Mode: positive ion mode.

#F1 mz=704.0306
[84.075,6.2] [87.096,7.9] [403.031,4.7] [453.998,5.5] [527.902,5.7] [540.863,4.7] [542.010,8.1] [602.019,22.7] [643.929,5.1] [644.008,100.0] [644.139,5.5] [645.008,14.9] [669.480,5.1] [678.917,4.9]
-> Best formula C18H20ClF2N3O22 as [M+H]+; not identified further. RT 1.6 min.
Peak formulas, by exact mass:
527.902 C9H4ClFN3O20+
644.008 C16H17ClF2N3O20+ loss of C2H4O2

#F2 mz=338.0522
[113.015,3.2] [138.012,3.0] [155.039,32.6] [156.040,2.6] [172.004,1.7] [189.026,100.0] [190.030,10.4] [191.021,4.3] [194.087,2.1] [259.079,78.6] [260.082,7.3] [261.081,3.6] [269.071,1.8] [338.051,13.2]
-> C8H15N7O2S3, seen as [M+H]+; assigned to famotidine, NC(N)=Nc1nc(CSCCC(N)=NS(N)(=O)=O)cs1. Likely class: Azoles. (p = 0.94). RT 2.3 min.
Peak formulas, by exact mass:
155.039 C5H7N4S+ (*Cc1csc(N=C(N)N)n1)
189.026 C5H9N4S2+ (*SCc1csc(N=C(N)N)n1)
259.079 C8H15N6S2+ (*N=C(N)CCSCc1csc(N=C(N)N)n1)
338.051 precursor
Ranked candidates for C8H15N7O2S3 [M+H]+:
94% famotidine, NC(N)=Nc1nc(CSCCC(N)=NS(N)(=O)=O)cs1
6% none of these

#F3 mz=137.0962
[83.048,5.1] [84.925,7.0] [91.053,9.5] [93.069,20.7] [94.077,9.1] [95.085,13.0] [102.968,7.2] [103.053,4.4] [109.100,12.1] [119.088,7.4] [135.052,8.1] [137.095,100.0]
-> Composition C9H13O+; not identified further. Possibly formed in the source. (p = 0.99). RT 2.4 min.
Peak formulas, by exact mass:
83.048 C5H7O+ loss of C4H6
91.053 C7H7+ loss of C2H6O
93.069 C7H9+ loss of C2H4O
95.085 C7H11+ loss of C2H2O
103.053 C8H7+ loss of CH6O
109.100 C8H13+ loss of CO
137.095 precursor

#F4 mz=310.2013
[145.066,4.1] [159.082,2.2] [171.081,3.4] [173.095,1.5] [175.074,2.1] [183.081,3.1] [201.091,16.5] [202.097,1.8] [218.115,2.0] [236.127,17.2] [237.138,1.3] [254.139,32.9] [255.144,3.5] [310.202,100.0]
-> [M+H]+ of C17H27NO4: nadolol, CC(C)(C)NCC(O)COc1cccc2c1CC(O)C(O)C2, or an isomer much like it. (p = 0.98). RT 2.7 min.
Peak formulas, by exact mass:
145.066 C10H9O+
236.127 C13H18NO3+ loss of C4H10O
254.139 C13H20NO4+ loss of C4H8
310.202 precursor
Ranked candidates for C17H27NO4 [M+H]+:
22% nadolol, CC(C)(C)NCC(O)COc1cccc2c1CC(O)C(O)C2
78% none of these

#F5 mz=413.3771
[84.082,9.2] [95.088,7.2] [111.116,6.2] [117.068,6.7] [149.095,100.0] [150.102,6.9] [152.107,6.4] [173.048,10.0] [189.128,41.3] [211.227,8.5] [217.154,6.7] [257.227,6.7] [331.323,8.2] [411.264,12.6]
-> Composition C29H49O+; not identified further. (p = 0.97). RT 7.3 min.
Peak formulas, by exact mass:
111.116 C8H15+
149.095 C10H13O+
257.227 C19H29+

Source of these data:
Species: Homo sapiens
Acquired on: maXis
Study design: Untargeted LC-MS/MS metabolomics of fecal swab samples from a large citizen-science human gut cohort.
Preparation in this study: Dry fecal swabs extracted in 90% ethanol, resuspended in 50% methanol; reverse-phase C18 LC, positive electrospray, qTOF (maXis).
Clinical group: unhealthy (not otherwise specified)
Extract: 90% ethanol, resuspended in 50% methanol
Material: feces
Dataset: AmericanGut3K dataset
